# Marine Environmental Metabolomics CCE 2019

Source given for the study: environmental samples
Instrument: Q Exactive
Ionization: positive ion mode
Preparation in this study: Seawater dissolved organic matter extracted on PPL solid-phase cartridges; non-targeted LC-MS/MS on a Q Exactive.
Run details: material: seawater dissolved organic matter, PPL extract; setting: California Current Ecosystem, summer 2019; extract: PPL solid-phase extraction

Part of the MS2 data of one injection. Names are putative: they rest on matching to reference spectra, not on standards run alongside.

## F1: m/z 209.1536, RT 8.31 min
strong (>30%): 119.0858 [C9H11+ (C4H10O2 lost)] 209.1535 [precursor] 95.0497 [C6H7O+ (C7H14O lost)] 191.1432 [C13H19O+ (H2O lost)] 91.0548 [C7H7+ (C6H14O2 lost)]
medium (5-30%): 173.1326 [C13H17+ (2 H2O lost)] 135.1169 [C10H15+ (C3H6O2 lost)] 125.0963 [C8H13O+ (C5H8O lost)] 107.0859 [C8H11+ (C5H10O2 lost)] 109.0652 [C7H9O+ (C6H12O lost)] 151.1119 [C10H15O+ (C3H6O lost)] 133.1013 [C10H13+ (C3H8O2 lost)] 93.0704 [C7H9+ (C6H12O2 lost)] 137.0962 [C9H13O+ (C4H8O lost)]
Ion formula C13H21O2+; adduct and structure open.

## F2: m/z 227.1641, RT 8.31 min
strong (>30%): 119.0858 [C9H11+ (C4H12O3 lost)] 209.1536 [C13H21O2+ (H2O lost)] 191.1431 [C13H19O+ (2 H2O lost)] 135.1170 [C10H15+ (C3H8O3 lost)] 173.1326 [C13H17+ (3 H2O lost)] 125.0963 [C8H13O+ (C5H10O2 lost)]
medium (5-30%): 133.1013 [C10H13+ (C3H10O3 lost)] 107.0859 [C8H11+ (C5H12O3 lost)] 91.0548 [C7H7+ (C6H16O3 lost)] 163.1481 [C12H19+ (CH2O2 + H2O lost)] 137.0962 [C9H13O+ (C4H10O2 lost)] 95.0496 [C6H7O+ (C7H16O2 lost)] 93.0704 [C7H9+ (C6H14O3 lost)] 95.0861 [C7H11+ (C6H12O3 lost)]
C13H23O3+; most likely C13H22O3 as [M+H]+. No structure assigned.

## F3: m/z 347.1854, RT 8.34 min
strong (>30%): 347.1857 [precursor] 329.1755 [C20H25O4+ (H2O lost)] 283.1696 [C19H23O2+ (CH2O2 + H2O lost)] 228.2229 269.1539 [C18H21O2+ (C2H6O3 lost)] 287.1645 [C18H23O3+ (C2H4O2 lost)] 301.1803 [C19H25O3+ (CH2O2 lost)]
medium (5-30%): 227.1067 [C15H15O2+ (C5H12O3 lost)] 255.1383 [C17H19O2+ (C3H8O3 lost)] 171.1171 [C13H15+ (C7H12O5 lost)] 226.2165 227.1429 [C16H19O+ (C4H8O4 lost)] 227.2197 311.1645 [C20H23O3+ (2 H2O lost)]
Ion formula C20H27O5+; adduct and structure open.

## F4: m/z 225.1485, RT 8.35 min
strong (>30%): 147.1169 [C11H15+ (C2H6O3 lost)] 193.1225 [C12H17O2+ (CH4O lost)] 197.1537 [C12H21O2+ (CO lost)] 175.1118 [C12H15O+ (CH6O2 lost)]
medium (5-30%): 225.1483 [precursor] 165.1275 [C11H17O+ (C2H4O2 lost)] 105.0703 [C8H9+ (C5H12O3 lost)] 131.0857 [C10H11+ (C3H10O3 lost)] 119.0858 [C9H11+ (C4H10O3 lost)] 81.0705 [C6H9+ (C7H12O3 lost)] 161.1325 [C12H17+ (CH2O2 + H2O lost)] 91.0548 [C7H7+ (C6H14O3 lost)] 95.0861 [C7H11+ (C6H10O3 lost)] 107.0859 [C8H11+ (C5H10O3 lost)]
Ion formula C13H21O3+; adduct and structure open.

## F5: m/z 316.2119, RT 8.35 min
strong (>30%): 267.1591 [C15H23O4+ (CH7NO lost)] 249.1486 [C15H21O3+ (CH9NO2 lost)] 221.1537 [C14H21O2+ (C2H9NO3 lost)] 231.1381 [C15H19O2+ (CH11NO3 lost)] 203.1432 [C14H19O+ (C2H11NO4 lost)]
medium (5-30%): 137.0598 [C8H9O2+ (C8H21NO3 lost)] 149.1326 [C11H17+ (C5H13NO5 lost)] 285.1696 185.1328 [C14H17+ (C2H13NO5 lost)] 81.0705 [C6H9+] 139.0754 [C8H11O2+ (C8H19NO3 lost)] 161.1324 [C12H17+ (C4H13NO5 lost)] 299.1870 [C16H27O5+ (NH3 lost)] 109.0652 [C7H9O+]
C16H30NO5+; most likely C16H26O5 as [M+NH4]+. No structure assigned.

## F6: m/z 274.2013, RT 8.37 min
strong (>30%): 225.1485 [C13H21O3+ (CH7NO lost)] 197.1537 [C12H21O2+ (C2H7NO2 lost)]
medium (5-30%): 161.1325 [C12H17+ (C2H11NO4 lost)] 125.0963 [C8H13O+ (C6H15NO3 lost)] 179.1430 [C12H19O+ (C2H9NO3 lost)]
weak (<5%): 121.1014 [C9H13+ (C5H15NO4 lost)] 107.0859 [C8H11+ (C6H17NO4 lost)] 95.0860 207.1380 189.1275 105.0702 81.0704 119.0857
C14H28NO4+; most likely C14H24O4 as [M+NH4]+. No structure assigned.

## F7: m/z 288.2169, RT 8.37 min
strong (>30%): 253.1798 [C15H25O3+ (H2O + NH3 lost)] 235.1693 [C15H23O2+ (2 H2O + NH3 lost)]
medium (5-30%): 81.0706 [C6H9+] 119.0858 [C9H11+ (C6H19NO4 lost)] 95.0861 [C7H11+ (C8H19NO4 lost)] 109.0652 [C7H9O+ (C8H21NO3 lost)] 179.1068 174.1358 107.0861 [C8H11+ (C7H19NO4 lost)] 93.0706 [C7H9+ (C8H21NO4 lost)] 193.1227 [C12H17O2+ (C3H13NO2 lost)] 109.1015 [C8H13+ (C7H17NO4 lost)] 270.1532 137.0962 [C9H13O+ (C6H17NO3 lost)]
C15H30NO4+; most likely C15H26O4 as [M+NH4]+. No structure assigned.

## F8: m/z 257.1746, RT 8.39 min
strong (>30%): 225.1486 [C13H21O3+ (CH4O lost)] 197.1538 [C12H21O2+ (C2H4O2 lost)]
medium (5-30%): 161.1326 [C12H17+ (C2H8O4 lost)] 125.0963 [C8H13O+ (C6H12O3 lost)] 121.1014 [C9H13+ (C5H12O4 lost)] 95.0861 [C7H11+ (C7H14O4 lost)] 119.0858 [C9H11+ (C5H14O4 lost)] 107.0860 [C8H11+ (C6H14O4 lost)] 179.1433 [C12H19O+ (C2H6O3 lost)] 81.0705 [C6H9+ (C8H16O4 lost)] 105.0703 [C8H9+ (C6H16O4 lost)] 133.1013 [C10H13+ (C4H12O4 lost)] 93.0705 [C7H9+ (C7H16O4 lost)] 147.1170 [C11H15+ (C3H10O4 lost)]
C14H25O4+; most likely C14H24O4 as [M+H]+. No structure assigned.

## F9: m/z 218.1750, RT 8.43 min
strong (>30%): 187.1328 [C10H19O3+ (CH5N lost)] 123.1170 [C9H15+ (C2H9NO3 lost)] 133.1012 [C10H13+ (CH11NO3 lost)]
medium (5-30%): 169.1222 [C10H17O2+ (CH7NO lost)] 81.0705 [C6H9+ (C5H15NO3 lost)] 151.1118 [C10H15O+ (CH9NO2 lost)] 83.0861 [C6H11+ (C5H13NO3 lost)] 93.0704 [C7H9+ (C4H15NO3 lost)] 201.1484 [C11H21O3+ (NH3 lost)] 141.1274 [C9H17O+ (C2H7NO2 lost)]
weak (<5%): 111.0807 [C7H11O+ (C4H13NO2 lost)] 109.1015 [C8H13+ (C3H11NO3 lost)] 107.0858 91.0547
C11H24NO3+; most likely C11H20O3 as [M+NH4]+. No structure assigned. Class: Fatty Acyls.

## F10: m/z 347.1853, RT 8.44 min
strong (>30%): 347.1851 [precursor] 329.1749 [C20H25O4+ (H2O lost)] 301.1801 [C19H25O3+ (CH2O2 lost)] 269.1537 [C18H21O2+ (C2H6O3 lost)] 283.1696 [C19H23O2+ (CH2O2 + H2O lost)] 287.1644 [C18H23O3+ (C2H4O2 lost)]
medium (5-30%): 311.1643 157.1013 [C12H13+ (C8H14O5 lost)] 241.1223 [C16H17O2+ (C4H10O3 lost)] 241.1591 [C17H21O+ (C3H6O4 lost)] 297.1487 [C19H21O3+ (CH6O2 lost)] 199.1116 [C14H15O+ (C6H12O4 lost)] 287.1288 [C17H19O4+ (C3H8O lost)] 171.1169 [C13H15+ (C7H12O5 lost)]
Ion formula C20H27O5+; adduct and structure open.

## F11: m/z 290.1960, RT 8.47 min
strong (>30%): 163.1117 [C11H15O+ (C3H13NO4 lost)] 241.1433 209.1171 [C12H17O3+ (C2H11NO2 lost)] 195.1379 [C12H19O2+ (C2H9NO3 lost)] 125.0598 [C7H9O2+ (C7H19NO3 lost)] 111.0443 [C6H7O2+ (C8H21NO3 lost)]
medium (5-30%): 191.1066 [C12H15O2+ (C2H13NO3 lost)] 135.1169 [C10H15+ (C4H13NO5 lost)] 145.1011 [C11H13+ (C3H15NO5 lost)] 121.1014 [C9H13+ (C5H15NO5 lost)] 85.0653 [C5H9O+] 223.1328 [C13H19O3+ (CH9NO2 lost)] 81.0705 [C6H9+] 273.1697 [C14H25O5+ (NH3 lost)]
C14H28NO5+; most likely C14H24O5 as [M+NH4]+. No structure assigned.
Candidates for C14H24O5 [M+NH4]+, with the chance of each: dimethyl 6-oxododecanedioate, COC(=O)CCCCCC(=O)CCCCC(=O)OC: 0.10; other: 0.90

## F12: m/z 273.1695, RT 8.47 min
strong (>30%): 163.1117 [C11H15O+ (C3H10O4 lost)] 125.0599 [C7H9O2+ (C7H16O3 lost)] 111.0444 [C6H7O2+ (C8H18O3 lost)] 195.1380 [C12H19O2+ (C2H6O3 lost)]
medium (5-30%): 135.1169 [C10H15+ (C4H10O5 lost)] 209.1171 [C12H17O3+ (C2H8O2 lost)] 145.1012 [C11H13+ (C3H12O5 lost)] 121.1014 [C9H13+ (C5H12O5 lost)] 191.1067 [C12H15O2+ (C2H10O3 lost)] 85.0654 [C5H9O+ (C9H16O4 lost)] 81.0704 [C6H9+ (C8H16O5 lost)] 79.0548 [C6H7+ (C8H18O5 lost)] 241.1434 [C13H21O4+ (CH4O lost)] 119.0858 [C9H11+ (C5H14O5 lost)]
C14H25O5+; most likely C14H24O5 as [M+H]+. No structure assigned.

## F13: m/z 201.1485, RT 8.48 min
strong (>30%): 123.1171 [C9H15+ (C2H6O3 lost)] 81.0705 [C6H9+ (C5H12O3 lost)] 95.0861 [C7H11+ (C4H10O3 lost)] 133.1013 [C10H13+ (CH8O3 lost)]
medium (5-30%): 187.1330 [C10H19O3+ (CH2 lost)] 83.0862 [C6H11+ (C5H10O3 lost)] 93.0704 [C7H9+ (C4H12O3 lost)] 109.1016 [C8H13+ (C3H8O3 lost)] 151.1118 [C10H15O+ (CH6O2 lost)] 169.1224 [C10H17O2+ (CH4O lost)] 111.0808 [C7H11O+ (C4H10O2 lost)] 155.1433 [C10H19O+ (CH2O2 lost)] 105.0703 [C8H9+ (C3H12O3 lost)] 141.1275 [C9H17O+ (C2H4O2 lost)]
C11H21O3+; most likely C11H20O3 as [M+H]+. No structure assigned. Class: Fatty Acyls.
Candidates for C11H20O3 [M+H]+, with the chance of each: Methyl 9-oxodecanoate, COC(=O)CCCCCCCC(C)=O: 0.43; methyl (2S,4S,6R)-2,4,6-trimethyl-7-oxoheptanoate, COC(=O)C(C)CC(C)CC(C)C=O: 0.05; other: 0.52

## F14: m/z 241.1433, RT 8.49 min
strong (>30%): 163.1118 [C11H15O+ (C2H6O3 lost)] 125.0599 [C7H9O2+ (C6H12O2 lost)] 111.0444 [C6H7O2+ (C7H14O2 lost)] 135.1170 [C10H15+ (C3H6O4 lost)] 209.1172 [C12H17O3+ (CH4O lost)]
medium (5-30%): 121.1014 [C9H13+ (C4H8O4 lost)] 191.1068 [C12H15O2+ (CH6O2 lost)] 145.1012 [C11H13+ (C2H8O4 lost)] 79.0550 [C6H7+ (C7H14O4 lost)] 223.1329 [C13H19O3+ (H2O lost)] 81.0706 [C6H9+ (C7H12O4 lost)] 143.0704 [C7H11O3+ (C6H10O lost)] 85.0654 [C5H9O+ (C8H12O3 lost)] 107.0860 [C8H11+ (C5H10O4 lost)]
Ion formula C13H21O4+; adduct and structure open.

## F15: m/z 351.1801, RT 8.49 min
strong (>30%): 351.1799 [precursor] 333.1709 [C19H25O5+ (H2O lost)] 273.1500 [C17H21O3+ (C2H6O3 lost)] 319.1557 [C18H23O5+ (CH4O lost)]
medium (5-30%): 155.1066 [C9H15O2+ (C10H12O4 lost)] 259.1322 245.1535 [C16H21O2+ (C3H6O4 lost)] 213.1272 [C15H17O+ (C4H10O5 lost)] 305.1766 [C18H25O4+ (CH2O2 lost)] 171.1169 [C13H15+ (C6H12O6 lost)] 291.1606 [C17H23O4+ (C2H4O2 lost)] 227.1432 [C16H19O+ (C3H8O5 lost)] 145.1013 [C11H13+] 231.1377
C19H27O6+; most likely C19H26O6 as [M+H]+. No structure assigned.

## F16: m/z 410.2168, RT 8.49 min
strong (>30%): 375.1805 [C21H27O6+ (H2O + NH3 lost)] 393.1917 [C21H29O7+ (NH3 lost)] 361.1647 315.1596 [C19H23O4+ (C2H9NO3 lost)] 347.1853 333.1700 [C19H25O5+ (C2H7NO2 lost)] 343.1541 297.1488 [C19H21O3+ (C2H11NO4 lost)] 361.1270 269.1542 [C18H21O2+ (C3H11NO5 lost)] 329.1748 283.1327 357.1697 301.1434
C21H32NO7+; most likely C21H28O7 as [M+NH4]+. No structure assigned.

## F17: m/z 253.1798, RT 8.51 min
strong (>30%): 253.1798 [precursor] 225.1849 [C14H25O2+ (CO lost)] 95.0860 [C7H11+ (C8H14O3 lost)] 189.1638 [C14H21+ (CH2O2 + H2O lost)] 81.0705 [C6H9+ (C9H16O3 lost)]
medium (5-30%): 133.1013 [C10H13+ (C5H12O3 lost)] 135.1169 [C10H15+ (C5H10O3 lost)] 107.0859 [C8H11+ (C7H14O3 lost)] 93.0704 [C7H9+ (C8H16O3 lost)] 109.1016 [C8H13+ (C7H12O3 lost)] 221.1170 119.0858 [C9H11+ (C6H14O3 lost)] 147.1169 [C11H15+ (C4H10O3 lost)] 97.0653 [C6H9O+ (C9H16O2 lost)]
Ion formula C15H25O3+; adduct and structure open.

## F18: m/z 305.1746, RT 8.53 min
strong (>30%): 305.1751 [precursor] 287.1646 [C18H23O3+ (H2O lost)] 129.0184 [C5H5O4+ (C13H20 lost)] 259.1693 [C17H23O2+ (CH2O2 lost)] 245.1169 245.1537 [C16H21O2+ (C2H4O2 lost)] 247.1328 [C15H19O3+ (C3H6O lost)] 171.1168 [C13H15+ (C5H10O4 lost)]
medium (5-30%): 199.1483 [C15H19+ (C3H6O4 lost)] 157.1012 [C12H13+ (C6H12O4 lost)] 159.1168 [C12H15+ (C6H10O4 lost)] 227.1069 [C15H15O2+ (C3H10O2 lost)] 199.1118 [C14H15O+ (C4H10O3 lost)] 161.0960 [C11H13O+ (C7H12O3 lost)]
Ion formula C18H25O4+; adduct and structure open.

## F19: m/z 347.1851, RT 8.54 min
strong (>30%): 347.1852 [precursor] 329.1751 [C20H25O4+ (H2O lost)] 287.1642 283.1692 269.1537 [C18H21O2+ (C2H6O3 lost)] 301.1800 [C19H25O3+ (CH2O2 lost)] 242.2379 157.1014 [C12H13+ (C8H14O5 lost)] 95.0860 [C7H11+] 241.1219 244.2440 227.1066 [C15H15O2+ (C5H12O3 lost)]
medium (5-30%): 287.1286 [C17H19O4+ (C3H8O lost)] 227.1422
Ion formula C20H27O5+; adduct and structure open.

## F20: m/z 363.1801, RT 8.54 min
strong (>30%): 363.1798 [precursor] 345.1699 [C20H25O5+ (H2O lost)] 285.1489 [C18H21O3+ (C2H6O3 lost)] 303.1594 [C18H23O4+ (C2H4O2 lost)] 257.1543 [C17H21O2+ (C3H6O4 lost)] 331.1544 [C19H23O5+ (CH4O lost)] 215.1067 [C14H15O2+ (C6H12O4 lost)] 299.1643 [C19H23O3+ (CH2O2 + H2O lost)] 317.1751 [C19H25O4+ (CH2O2 lost)] 183.1170 [C14H15+ (C6H12O6 lost)] 119.0860 [C9H11+] 243.1381 [C16H19O2+ (C4H8O4 lost)] 271.1331 [C17H19O3+ (C3H8O3 lost)] 271.1687
C20H27O6+; most likely C20H26O6 as [M+H]+. No structure assigned.

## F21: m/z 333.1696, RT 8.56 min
strong (>30%): 333.1696 [precursor] 315.1595 [C19H23O4+ (H2O lost)] 255.1380 [C17H19O2+ (C2H6O3 lost)] 273.1490 [C17H21O3+ (C2H4O2 lost)] 315.1956 287.1645 [C18H23O3+ (CH2O2 lost)] 213.1276 [C15H17O+ (C4H8O4 lost)] 301.1441 [C18H21O4+ (CH4O lost)] 269.1538 [C18H21O2+ (CH2O2 + H2O lost)] 227.1432 [C16H19O+ (C3H6O4 lost)] 171.1167 [C13H15+ (C6H10O5 lost)] 107.0859 [C8H11+] 199.1115 [C14H15O+ (C5H10O4 lost)]
medium (5-30%): 147.0806 [C10H11O+ (C9H14O4 lost)]
Ion formula C19H25O5+; adduct and structure open.

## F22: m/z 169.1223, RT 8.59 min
strong (>30%): 81.0705 [C6H9+ (C4H8O2 lost)] 123.1170 [C9H15+ (CH2O2 lost)]
medium (5-30%): 169.1223 [precursor] 95.0860 [C7H11+ (C3H6O2 lost)] 79.0548 [C6H7+ (C4H10O2 lost)] 151.1118 [C10H15O+ (H2O lost)]
weak (<5%): 124.1123 133.1012 125.1074 109.1015 93.0704
Ion formula C10H17O2+; adduct and structure open. May be an in-source fragment.

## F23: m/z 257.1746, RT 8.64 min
strong (>30%): 225.1485 [C13H21O3+ (CH4O lost)] 109.0652 [C7H9O+ (C7H16O3 lost)] 207.1380 [C13H19O2+ (CH6O2 lost)]
medium (5-30%): 161.1325 [C12H17+ (C2H8O4 lost)] 113.0601 [C6H9O2+ (C8H16O2 lost)] 179.1430 [C12H19O+ (C2H6O3 lost)] 133.1014 [C10H13+ (C4H12O4 lost)] 239.1639 95.0496 [C6H7O+ (C8H18O3 lost)] 107.0859 [C8H11+ (C6H14O4 lost)] 151.1117 [C10H15O+ (C4H10O3 lost)] 119.0858 [C9H11+ (C5H14O4 lost)] 95.0860 [C7H11+ (C7H14O4 lost)] 257.1756 [precursor]
C14H25O4+; most likely C14H24O4 as [M+H]+. No structure assigned.

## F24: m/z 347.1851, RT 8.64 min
strong (>30%): 347.1859 [precursor] 329.1753 [C20H25O4+ (H2O lost)] 301.1804 [C19H25O3+ (CH2O2 lost)] 266.1462 269.1541 [C18H21O2+ (C2H6O3 lost)] 287.1645 [C18H23O3+ (C2H4O2 lost)] 157.1013 [C12H13+ (C8H14O5 lost)] 283.1695 [C19H23O2+ (CH2O2 + H2O lost)]
medium (5-30%): 227.1064 241.1228 [C16H17O2+ (C4H10O3 lost)] 187.1120 [C13H15O+ (C7H12O4 lost)] 287.1290 [C17H19O4+ (C3H8O lost)] 159.1170 [C12H15+ (C8H12O5 lost)] 213.1276 [C15H17O+ (C5H10O4 lost)]
Ion formula C20H27O5+; adduct and structure open.

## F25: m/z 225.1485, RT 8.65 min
strong (>30%): 109.0652 [C7H9O+ (C6H12O2 lost)] 225.1477 [precursor] 207.1378 [C13H19O2+ (H2O lost)]
medium (5-30%): 165.1276 [C11H17O+ (C2H4O2 lost)] 193.1222 [C12H17O2+ (CH4O lost)] 95.0496 [C6H7O+ (C7H14O2 lost)] 151.1118 [C10H15O+ (C3H6O2 lost)] 133.1012 [C10H13+ (C3H8O3 lost)] 147.1167 [C11H15+ (C2H6O3 lost)] 105.0702 [C8H9+ (C5H12O3 lost)] 119.0858 [C9H11+ (C4H10O3 lost)] 161.1325 [C12H17+ (CH2O2 + H2O lost)] 81.0705 [C6H9+ (C7H12O3 lost)] 93.0704 [C7H9+ (C6H12O3 lost)]
C13H20O3, [M+H]+: Methyl jasmonate or an isomer (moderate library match). CCC=CCC1C(=O)CCC1CC(=O)OC May be an in-source fragment of F23.

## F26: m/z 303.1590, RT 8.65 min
strong (>30%): 303.1597 [precursor] 235.1692 285.1492 [C18H21O3+ (H2O lost)] 201.0910 [C13H13O2+ (C5H10O2 lost)] 241.1586 [C17H21O+ (CH2O3 lost)] 257.1533 239.1429 [C17H19O+ (CH2O2 + H2O lost)] 243.1379 [C16H19O2+ (C2H4O2 lost)] 219.1014 [C13H15O3+ (C5H8O lost)]
medium (5-30%): 199.1115 [C14H15O+ (C4H8O3 lost)] 243.1010 107.0859 [C8H11+ (C10H12O4 lost)] 267.1379 [C18H19O2+ (2 H2O lost)] 93.0704 [C7H9+]
Ion formula C18H23O4+; adduct and structure open.

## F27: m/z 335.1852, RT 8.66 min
strong (>30%): 233.1172 [C14H17O3+ (C5H10O2 lost)] 335.1851 [precursor] 97.0289 [C5H5O2+] 303.1592 [C18H23O4+ (CH4O lost)]
medium (5-30%): 317.1744 205.1227 [C13H17O2+ (C6H10O3 lost)] 149.0597 [C9H9O2+ (C10H18O3 lost)] 257.1537 [C17H21O2+ (C2H6O3 lost)] 219.1016 [C13H15O3+ (C6H12O2 lost)] 289.1797 229.1227 [C15H17O2+ (C4H10O3 lost)] 171.1169 [C13H15+ (C6H12O5 lost)] 275.1294 [C16H19O4+ (C3H8O lost)] 318.1778
Ion formula C19H27O5+; adduct and structure open.

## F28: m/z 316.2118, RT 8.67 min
strong (>30%): 267.1591 [C15H23O4+ (CH7NO lost)] 249.1485 [C15H21O3+ (CH9NO2 lost)]
medium (5-30%): 153.0910 [C9H13O2+ (C7H17NO3 lost)] 123.0443 [C7H7O2+ (C9H23NO3 lost)] 231.1379 [C15H19O2+ (CH11NO3 lost)] 221.1535 [C14H21O2+ (C2H9NO3 lost)] 125.0963 [C8H13O+ (C8H17NO4 lost)] 151.0754 [C9H11O2+ (C7H19NO3 lost)] 203.1432 [C14H19O+ (C2H11NO4 lost)] 185.1326 [C14H17+ (C2H13NO5 lost)] 285.1696 299.1863 [C16H27O5+ (NH3 lost)] 113.0601 [C6H9O2+] 97.1017 [C7H13+]
C16H30NO5+; most likely C16H26O5 as [M+NH4]+. No structure assigned.

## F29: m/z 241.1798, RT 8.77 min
strong (>30%): 223.1694 [C14H23O2+ (H2O lost)] 209.1538 [C13H21O2+ (CH4O lost)] 149.1327 [C11H17+ (C3H8O3 lost)] 133.1014
medium (5-30%): 205.1590 [C14H21O+ (2 H2O lost)] 177.1640 [C13H21+ (CH2O2 + H2O lost)] 147.1170 [C11H15+ (C3H10O3 lost)] 81.0706 [C6H9+ (C8H16O3 lost)] 187.1482 [C14H19+ (3 H2O lost)] 107.0860 [C8H11+ (C6H14O3 lost)] 95.0861 [C7H11+ (C7H14O3 lost)] 123.1171 [C9H15+ (C5H10O3 lost)] 121.1016 [C9H13+ (C5H12O3 lost)] 93.0704 [C7H9+ (C7H16O3 lost)]
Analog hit: FA 18:2;O | [M+H]+ | delta -56.0626 | -C4H8. Ion C14H25O3+, neutral C14H24O3. Suggests C4H8 fewer (shorter chain). The formula is firmer than the structure.

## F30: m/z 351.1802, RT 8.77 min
strong (>30%): 159.1169 [C12H15+ (C7H12O6 lost)] 287.2004 315.1953 95.0861 [C7H11+] 147.1169 [C11H15+] 145.1013 [C11H13+] 273.1481 205.1225 [C13H17O2+ (C6H10O4 lost)] 231.1378 [C15H19O2+ (C4H8O4 lost)] 171.1169 [C13H15+ (C6H12O6 lost)] 333.2057 217.1225 [C14H17O2+ (C5H10O4 lost)] 259.1329 [C16H19O3+ (C3H8O3 lost)] 107.0858 [C8H11+]
Ion formula C19H27O6+; adduct and structure open.
